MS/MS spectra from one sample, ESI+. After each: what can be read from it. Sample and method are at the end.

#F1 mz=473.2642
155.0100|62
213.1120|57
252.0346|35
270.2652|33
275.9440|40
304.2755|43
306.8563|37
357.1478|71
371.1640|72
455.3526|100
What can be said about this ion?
No confident match or formula. Retention 5.7 min.

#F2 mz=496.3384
104.1067|48 "C5H14NO+"
184.0732|100 "C5H15NO4P+"
258.1100|3
313.2737|4
478.3291|12 "C24H49NO6P+ (H2O lost)"
496.3397|28 "precursor"
Best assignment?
Fragments are those of a lysophosphatidylcholine. Mass fits LPC 16:0, C24H50NO7P, as [M+H]+. Retention 7.6 min.

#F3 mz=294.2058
161.0957|18 "C11H13O+"
165.0548|4 "C9H9O3+"
175.1114|5 "C12H15O+"
203.1064|40
221.1169|100 "C13H17O3+ (C4H11N lost)"
Best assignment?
Composition C17H28NO3+; not identified further. Likely class: Benzene and substituted derivatives. Retention 5.3 min.

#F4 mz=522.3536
104.1068|38 "C5H14NO+"
184.0733|100 "C5H15NO4P+"
185.0769|3
258.1103|3
339.2894|3
504.3452|11 "C26H51NO6P+ (H2O lost)"
522.3559|20 "precursor"
Best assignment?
Fragments are those of a lysophosphatidylcholine. Mass fits LPC 18:1, C26H52NO7P, as [M+H]+. The chain is known only by its carbons and double bonds. Retention 7.5 min.

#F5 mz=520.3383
104.1068|47 "C5H14NO+"
184.0733|100 "C5H15NO4P+"
258.1102|3
337.2737|3
502.3293|11 "C26H49NO6P+ (H2O lost)"
520.3398|24 "precursor"
What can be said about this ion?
LPC 18:2, C26H50NO7P, [M+H]+; lysophosphatidylcholine by its class-specific fragments. Retention 6.9 min.

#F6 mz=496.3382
104.1068|47 "C5H14NO+"
184.0733|100 "C5H15NO4P+"
258.1103|3
313.2740|4 "C19H37O3+"
478.3295|13 "C24H49NO6P+ (H2O lost)"
496.3401|28 "precursor"
Which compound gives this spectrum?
Fragments are those of a lysophosphatidylcholine. Mass fits LPC 16:0, C24H50NO7P, as [M+H]+. Retention 7.4 min.

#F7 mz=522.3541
104.1068|46 "C5H14NO+"
184.0733|100 "C5H15NO4P+"
258.1101|3
339.2893|4
504.3449|13 "C26H51NO6P+ (H2O lost)"
522.3555|26 "precursor"
Annotation?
[M+H]+ of LPC 18:1, C26H52NO7P (rule-based lipid annotation). The chain is known only by its carbons and double bonds. Retention 7.9 min.

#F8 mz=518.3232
104.1067|29 "C5H14NO+"
184.0732|100 "C5H15NO4P+"
258.1101|2
500.3132|8 "C26H47NO6P+ (H2O lost)"
518.3236|14 "precursor"
What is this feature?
[M+H]+ of LPC 18:3, C26H48NO7P (rule-based lipid annotation). Retention 5.9 min.

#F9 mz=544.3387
104.1068|36 "C5H14NO+"
124.9997|2
184.0732|100 "C5H15NO4P+"
258.1102|2
526.3295|9 "C28H49NO6P+ (H2O lost)"
544.3397|15 "precursor"
What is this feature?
lysophosphatidylcholine; LPC 20:4; C28H50NO7P; [M+H]+. The chain is known only by its carbons and double bonds. Retention 6.5 min.

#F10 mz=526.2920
91.0540|10 "C7H7+"
93.0695|9 "C7H9+"
95.0853|8 "C7H11+"
98.9840|6 "H4O4P+"
105.0697|10 "C8H9+"
107.0853|7 "C8H11+"
117.0698|7 "C9H9+"
119.0855|15 "C9H11+"
121.1011|7 "C9H13+"
124.9998|44 "C2H6O4P+"
131.0855|11 "C10H11+"
133.1012|11 "C10H13+"
135.1167|5 "C10H15+"
145.1012|9 "C11H13+"
147.1169|6 "C11H15+"
157.1012|7 "C12H13+"
159.1168|6 "C12H15+"
163.0154|24 "C5H8O4P+"
166.0628|6 "C5H13NO3P+"
171.1167|7 "C13H15+"
181.0261|100 "C5H10O5P+"
184.0733|10 "C5H15NO4P+"
203.1797|7 "C15H23+"
216.0633|5 "C5H15NO6P+"
235.0367|9 "C8H12O6P+"
269.2262|5 "C20H29+"
354.2790|17 "C24H36NO+"
385.2740|98 "C25H37O3+"
467.2556|25 "C25H40O6P+ (C2H5NO lost)"
Best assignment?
Composition C27H45NO7P+; not identified further. Likely class: Glycerophospholipids. Retention 6.6 min.

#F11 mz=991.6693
104.1070|58 "C5H14NO+"
105.1102|3
125.0000|3
184.0736|100 "C5H15NO4P+"
185.0771|5
258.1107|4
313.2746|3
478.3305|19 "C31H44NO3+"
479.3334|5
496.3409|95
497.3438|24
498.3470|3
Best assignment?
Composition C48H101N2O14P2+; not identified further. Likely class: Glycerophospholipids. Retention 7.4 min.

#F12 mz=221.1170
137.0596|3 "C8H9O2+ (C5H8O lost)"
161.0960|1
165.0545|35 "C9H9O3+ (C4H8 lost)"
175.1115|1
179.1065|22 "C11H15O2+ (C2H2O lost)"
193.1222|6 "C12H17O2+ (CO lost)"
203.1065|2 "C13H15O2+ (H2O lost)"
221.1171|100 "precursor"
Identity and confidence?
Composition C13H17O3+; not identified further. Retention 5.5 min.

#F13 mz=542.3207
104.1068|2
146.9817|66 "C2H5NaO4P+"
337.2738|32 "C21H37O3+"
359.2556|9 "C21H36NaO3+"
483.2477|100 "C23H41NaO7P+ (C3H9N lost)"
542.3215|29 "precursor"
Best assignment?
Ion C26H50NNaO7P+, likely [M+Na]+ of C26H50NO7P; structure open. Likely class: Glycerophospholipids. Retention 6.5 min.

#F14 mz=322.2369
112.8768|6
121.8960|5
219.1386|9 "C14H19O2+"
224.1042|5
231.9394|5
251.1640|100 "C15H23O3+ (C4H9N lost)"
252.1670|14
Annotation?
Composition C19H32NO3+; not identified further. Retention 5.2 min.

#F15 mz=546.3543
104.1068|46 "C5H14NO+"
184.0733|100 "C5H15NO4P+"
258.1101|3
363.2897|3
528.3452|12 "C28H51NO6P+ (H2O lost)"
546.3558|23 "precursor"
Best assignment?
Lipid: LPC 20:3 (C28H52NO7P, [M+H]+). Retention 7.1 min.

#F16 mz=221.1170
137.0597|2 "C8H9O2+ (C5H8O lost)"
161.0962|1
165.0545|40 "C9H9O3+ (C4H8 lost)"
179.1066|28 "C11H15O2+ (C2H2O lost)"
193.1223|4 "C12H17O2+ (CO lost)"
203.1067|3 "C13H15O2+ (H2O lost)"
221.1171|100 "precursor"
What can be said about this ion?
Composition C13H17O3+; not identified further. Retention 5.3 min.

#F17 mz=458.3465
93.0696|3
120.9659|8
121.0647|74 "C8H9O+"
133.0859|87
135.0803|3
147.0805|12 "C10H11O+"
149.0962|4 "C10H13O+"
163.1117|3
165.0910|82 "C10H13O2+"
177.1121|15
195.0028|9
199.1333|3
209.1171|35 "C12H17O3+"
227.1280|9 "C12H19O4+"
247.2059|33 "C17H27O+"
271.1542|8 "C14H23O5+"
291.2318|44
315.1800|100 "C16H27O6+"
335.2598|3
337.2735|20 "C21H37O3+"
338.2769|7
359.2576|2
377.2654|4
439.2216|7
440.2260|2
441.3210|9 "C25H45O6+ (NH3 lost)"
Identity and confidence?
Ion C25H48NO6+, likely [M+NH4]+ of C25H44O6; structure open. Likely class: Benzene and substituted derivatives. Retention 6.9 min.
Candidates for C25H44O6 [M+NH4]+, with the chance of each: CCCCCCC(C)(C)c1ccc(OCCOCCOCCOCCOCCO)cc1 0.43; CCCCCCCCCc1ccc(OCCOCCOCCOCCOCCO)cc1 0.11; CCCCCC(C)(CC)c1ccc(OCCOCCOCCOCCOCCO)cc1 0.04; CCC(C)CCC(CC)c1ccc(OCCOCCOCCOCCOCCO)cc1 0.04; something else 0.38

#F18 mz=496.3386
104.1067|46 "C5H14NO+"
184.0732|100 "C5H15NO4P+"
258.1101|3
313.2737|4
478.3291|11 "C24H49NO6P+ (H2O lost)"
496.3397|27 "precursor"
Annotation?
LPC 16:0, C24H50NO7P, [M+H]+; lysophosphatidylcholine by its class-specific fragments. Retention 7.7 min.

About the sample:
Source: Homo sapiens
Preparation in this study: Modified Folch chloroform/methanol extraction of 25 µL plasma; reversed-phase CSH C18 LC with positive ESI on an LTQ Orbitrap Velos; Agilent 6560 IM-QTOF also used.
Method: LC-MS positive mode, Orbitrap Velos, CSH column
Material: plasma
Extract: modified Folch chloroform/methanol
Project: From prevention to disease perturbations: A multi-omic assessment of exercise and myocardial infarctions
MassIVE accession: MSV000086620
